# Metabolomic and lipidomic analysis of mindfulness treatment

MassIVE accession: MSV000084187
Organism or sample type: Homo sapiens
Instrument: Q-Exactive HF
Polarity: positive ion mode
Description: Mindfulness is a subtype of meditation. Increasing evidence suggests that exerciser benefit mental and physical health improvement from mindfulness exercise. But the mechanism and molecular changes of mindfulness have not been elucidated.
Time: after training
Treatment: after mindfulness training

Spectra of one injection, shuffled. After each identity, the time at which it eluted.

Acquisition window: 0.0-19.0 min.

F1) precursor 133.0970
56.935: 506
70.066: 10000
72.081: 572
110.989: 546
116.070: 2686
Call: C5H13N2O2+; most likely C5H12N2O2 as [M+H]+. No structure assigned. Observed at 14.3 min.
Chance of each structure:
- Ornithine, NCCCC(N)C(=O)O as [M+H]+, p=30%
- Proline, O=C(O)C1CCCN1 as [M+NH4]+, p=9%
- 2-(1-aminoethylamino)propanoic acid, CC(N)NC(C)C(=O)O as [M+H]+, p=4%
- none of these, p=57%
Fragment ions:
- 70.066 = C4H8N+
- 72.081 = C4H10N+
- 116.070 = C5H10NO2+

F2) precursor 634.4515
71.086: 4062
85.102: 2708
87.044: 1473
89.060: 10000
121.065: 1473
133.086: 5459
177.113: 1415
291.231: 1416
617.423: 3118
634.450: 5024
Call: Formula C33H60O10, ion [M+NH4]+. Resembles Nonoxynol-9 (CCCCCCCCCc1ccc(OCCOCCOCCOCCOCCOCCOCCOCCOCCO)cc1) but not peak for peak; possibly an isomer. Observed at 18.9 min.
Fragment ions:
- 71.086 = C5H11+
- 85.102 = C6H13+
- 87.044 = C4H7O2+
- 89.060 = C4H9O2+
- 121.065 = C8H9O+
- 133.086 = C6H13O3+
- 177.113 = C8H17O4+
- 634.450 = C33H64NO10+ precursor

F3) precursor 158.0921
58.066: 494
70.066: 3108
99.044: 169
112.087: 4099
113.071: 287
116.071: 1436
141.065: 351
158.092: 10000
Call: The ion is C6H12N3O2+. Likely class: Carboxylic acids and derivatives. Possibly formed in the source. Observed at 13.9 min.
Fragment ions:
- 58.066 = C3H8N+
- 70.066 = C4H8N+
- 99.044 = C5H7O2+
- 112.087 = C5H10N3+
- 113.071 = C5H9N2O+
- 116.071 = C5H10NO2+
- 141.065 = C6H9N2O2+
- 158.092 = C6H12N3O2+ precursor

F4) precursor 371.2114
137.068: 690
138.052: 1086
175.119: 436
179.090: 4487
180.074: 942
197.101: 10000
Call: The ion is C12H28N8NaO4+. Likely class: Carboxylic acids and derivatives. Observed at 13.9 min.
Fragment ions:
- 137.068 = C5H10N2NaO+
- 175.119 = C6H15N4O2+
- 179.090 = C6H12N4NaO+
- 180.074 = C6H11N3NaO2+
- 197.101 = C6H14N4NaO2+

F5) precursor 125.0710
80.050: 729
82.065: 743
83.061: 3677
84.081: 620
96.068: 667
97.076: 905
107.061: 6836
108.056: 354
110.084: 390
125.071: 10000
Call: C6H9N2O+; most likely C6H8N2O as [M+H]+. No structure assigned. Observed at 16.1 min.
Fragment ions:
- 80.050 = C5H6N+
- 82.065 = C5H8N+
- 83.061 = C4H7N2+
- 97.076 = C5H9N2+
- 107.061 = C6H7N2+
- 125.071 = C6H9N2O+ precursor

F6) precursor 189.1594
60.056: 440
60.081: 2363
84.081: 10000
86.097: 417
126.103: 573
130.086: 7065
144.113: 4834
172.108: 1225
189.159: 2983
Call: The ion is C9H21N2O2+. Observed at 14.7 min.
Fragment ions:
- 60.081 = C3H10N+
- 84.081 = C5H10N+
- 86.097 = C5H12N+
- 130.086 = C6H12NO2+
- 189.159 = C9H21N2O2+ precursor

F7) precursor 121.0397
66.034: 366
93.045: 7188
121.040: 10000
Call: The ion is C6H5N2O+. Observed at 13.7 min.
Chance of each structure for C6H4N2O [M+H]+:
- 2-formylpyrrole-1-carbonitrile, N#Cn1cccc1C=O, p=4%
- pyrrolo[1,2-a]imidazol-5-one, O=C1C=Cc2nccn21, p=4%
- 5-formyl-1H-pyrrole-2-carbonitrile, N#Cc1ccc(C=O)[nH]1, p=4%
- none of these, p=88%
Fragment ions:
- 66.034 = C4H4N+
- 93.045 = C5H5N2+
- 121.040 = C6H5N2O+ precursor

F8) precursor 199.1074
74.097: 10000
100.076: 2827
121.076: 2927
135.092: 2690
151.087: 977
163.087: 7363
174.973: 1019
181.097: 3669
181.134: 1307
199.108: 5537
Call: C9H15N2O3+; most likely C9H14N2O3 as [M+H]+. No structure assigned. Observed at 16.4 min.
Chance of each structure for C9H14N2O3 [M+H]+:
- 2-Methyl-3-(2',3',4'-trihydroxybutyl)pyrazine, Cc1nccnc1CC(O)C(O)CO, p=48%
- 4-(6-methylpyrazin-2-yl)butane-1,2,3-triol, Cc1cncc(CC(O)C(O)CO)n1, p=9%
- none of these, p=43%
Fragment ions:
- 74.097 = C4H12N+
- 100.076 = C5H10NO+
- 121.076 = C7H9N2+
- 135.092 = C8H11N2+
- 151.087 = C8H11N2O+
- 163.087 = C9H11N2O+
- 181.097 = C9H13N2O2+
- 199.108 = C9H15N2O3+ precursor

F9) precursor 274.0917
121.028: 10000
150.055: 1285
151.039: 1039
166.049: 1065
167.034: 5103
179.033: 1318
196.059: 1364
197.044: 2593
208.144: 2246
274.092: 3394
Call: The ion is C11H16NO7+. Observed at 15.8 min.
Fragment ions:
- 121.028 = C7H5O2+
- 150.055 = C8H8NO2+
- 151.039 = C8H7O3+
- 166.049 = C8H8NO3+
- 167.034 = C8H7O4+
- 179.033 = C9H7O4+
- 197.044 = C9H9O5+
- 274.092 = C11H16NO7+ precursor

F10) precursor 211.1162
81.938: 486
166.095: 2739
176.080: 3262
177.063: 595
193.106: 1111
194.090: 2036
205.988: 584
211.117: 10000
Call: C7H16N4NaO2+; most likely C7H16N4O2 as [M+Na]+. No structure assigned. Observed at 14.3 min.
Chance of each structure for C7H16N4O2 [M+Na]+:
- Targinine, CNC(=N)NCCCC(N)C(=O)O, p=11%
- none of these, p=89%
Fragment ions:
- 166.095 = C6H13N3NaO+
- 193.106 = C7H14N4NaO+
- 194.090 = C7H13N3NaO2+
- 211.117 = C7H16N4NaO2+ precursor

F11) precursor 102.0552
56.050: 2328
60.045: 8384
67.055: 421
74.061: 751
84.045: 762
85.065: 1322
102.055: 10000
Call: The ion is C4H8NO2+. Observed at 15.7 min.
Fragment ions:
- 56.050 = C3H6N+
- 60.045 = C2H6NO+
- 74.061 = C3H8NO+
- 84.045 = C4H6NO+
- 102.055 = C4H8NO2+ precursor

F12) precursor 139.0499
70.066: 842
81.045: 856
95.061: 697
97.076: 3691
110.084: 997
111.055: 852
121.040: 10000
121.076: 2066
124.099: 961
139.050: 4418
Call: C6H7N2O2+; most likely C6H6N2O2 as [M+H]+. No structure assigned. Observed at 18.2 min.
Chance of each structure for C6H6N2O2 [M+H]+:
- 2-aminonicotinic acid, Nc1ncccc1C(=O)O, p=42%
- Urocanic acid, O=C(O)C=Cc1cnc[nH]1, p=12%
- none of these, p=46%
Fragment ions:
- 81.045 = C4H5N2+
- 95.061 = C5H7N2+
- 111.055 = C5H7N2O+
- 121.040 = C6H5N2O+
- 139.050 = C6H7N2O2+ precursor

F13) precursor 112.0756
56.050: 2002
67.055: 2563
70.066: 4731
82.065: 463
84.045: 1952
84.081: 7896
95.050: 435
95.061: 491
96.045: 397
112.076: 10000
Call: C6H10NO+; most likely C6H9NO as [M+H]+. No structure assigned. Observed at 14.8 min.
Chance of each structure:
- cycloleucine, NC1(C(=O)O)CCCC1 as [M+H-H2O]+, p=4%
- 2-ethyl-1H-pyrrol-3-ol, CCc1[nH]ccc1O as [M+H]+, p=3%
- 3-ethylfuran-2-amine, CCc1ccoc1N as [M+H]+, p=3%
- none of these, p=90%
Fragment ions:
- 56.050 = C3H6N+
- 67.055 = C5H7+
- 70.066 = C4H8N+
- 82.065 = C5H8N+
- 84.045 = C4H6NO+
- 84.081 = C5H10N+
- 95.050 = C6H7O+
- 96.045 = C5H6NO+
- 112.076 = C6H10NO+ precursor

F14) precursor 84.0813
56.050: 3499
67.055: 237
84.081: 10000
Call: The ion is C5H10N+. Observed at 14.6 min.
Chance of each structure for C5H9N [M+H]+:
- Pentanenitrile, CCCCC#N, p=16%
- 2-methyl-3-methylideneazetidine, C=C1CNC1C, p=4%
- none of these, p=80%
Fragment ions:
- 56.050 = C3H6N+
- 67.055 = C5H7+
- 84.081 = C5H10N+ precursor

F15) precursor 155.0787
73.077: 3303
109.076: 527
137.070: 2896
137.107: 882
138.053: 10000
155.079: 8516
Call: C5H12N2NaO2+; most likely C5H12N2O2 as [M+Na]+. No structure assigned. Observed at 13.5 min.
Chance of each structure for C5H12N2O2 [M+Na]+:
- Ornithine, NCCCC(N)C(=O)O, p=21%
- 3,5-diaminopentanoic acid, NCCC(N)CC(=O)O, p=13%
- none of these, p=66%
Fragment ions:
- 73.077 = C3H9N2+
- 138.053 = C5H9NNaO2+
- 155.079 = C5H12N2NaO2+ precursor

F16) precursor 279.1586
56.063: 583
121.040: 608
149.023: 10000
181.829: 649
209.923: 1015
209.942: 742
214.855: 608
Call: C16H23O4+; most likely C16H22O4 as [M+H]+. No structure assigned. Observed at 15.9 min.
Chance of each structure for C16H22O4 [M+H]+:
- Diisobutyl phthalate, CC(C)COC(=O)c1ccccc1C(=O)OCC(C)C, p=29%
- Dibutyl phthalate, CCCCOC(=O)c1ccccc1C(=O)OCCCC, p=7%
- Octyl hydrogen phthalate, CCCCCCCCOC(=O)c1ccccc1C(=O)O, p=7%
- MEHP, CCCCC(CC)COC(=O)c1ccccc1C(=O)O, p=5%
- none of these, p=52%
Fragment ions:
- 149.023 = C8H5O3+

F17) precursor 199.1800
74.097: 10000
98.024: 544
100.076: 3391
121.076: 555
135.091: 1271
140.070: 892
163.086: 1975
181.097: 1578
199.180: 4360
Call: C11H23N2O+; most likely C11H22N2O as [M+H]+. No structure assigned. Likely class: Organic carbonic acids and derivatives. Observed at 17.9 min.
Chance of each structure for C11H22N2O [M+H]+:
- 3-cyclohexyl-1,1-diethylurea, CCN(CC)C(=O)NC1CCCCC1, p=13%
- 3-(cyclopentylmethyl)-1,1-diethylurea, CCN(CC)C(=O)NCC1CCCC1, p=5%
- none of these, p=82%
Fragment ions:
- 74.097 = C4H12N+
- 100.076 = C5H10NO+
- 199.180 = C11H23N2O+ precursor

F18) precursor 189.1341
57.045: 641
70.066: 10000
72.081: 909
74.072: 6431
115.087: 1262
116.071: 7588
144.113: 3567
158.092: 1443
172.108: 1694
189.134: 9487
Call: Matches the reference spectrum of Targinine. Formula C7H16N4O2, ion [M+H]+, structure CN=C(N)NCCCC(N)C(=O)O. Observed at 13.4 min.
Fragment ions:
- 57.045 = C2H5N2+
- 70.066 = C4H8N+
- 72.081 = C4H10N+
- 115.087 = C5H11N2O+
- 116.071 = C5H10NO2+ from *CCCC(N)C(=O)O
- 144.113 = C6H14N3O+
- 158.092 = C6H12N3O2+
- 172.108 = C7H14N3O2+
- 189.134 = C7H17N4O2+ precursor

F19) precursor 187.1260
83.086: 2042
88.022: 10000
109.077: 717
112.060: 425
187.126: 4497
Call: C9H19N2S+; most likely C9H18N2S as [M+H]+. No structure assigned. Observed at 13.9 min.
Chance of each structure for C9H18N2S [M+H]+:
- 3-cyclohexyl-1,1-dimethylthiourea, CN(C)C(=S)NC1CCCCC1, p=23%
- N,4-diethyl-4-methyl-1,3-thiazinan-2-imine, CCN=C1NC(C)(CC)CCS1, p=4%
- none of these, p=73%
Fragment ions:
- 83.086 = C6H11+
- 88.022 = C3H6NS+
- 109.077 = C6H9N2+
- 187.126 = C9H19N2S+ precursor

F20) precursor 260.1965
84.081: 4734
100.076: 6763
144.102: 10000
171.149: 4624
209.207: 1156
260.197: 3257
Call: C12H26N3O3+; most likely C12H25N3O3 as [M+H]+. No structure assigned. Likely class: Carboxylic acids and derivatives. Observed at 15.1 min.
Chance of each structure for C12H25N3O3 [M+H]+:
- CC(=O)NCCCNCCCCNCCC(=O)O (in silico), p=22%
- none of these, p=78%
Fragment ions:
- 84.081 = C5H10N+
- 100.076 = C5H10NO+
- 144.102 = C7H14NO2+
- 171.149 = C9H19N2O+
- 260.197 = C12H26N3O3+ precursor
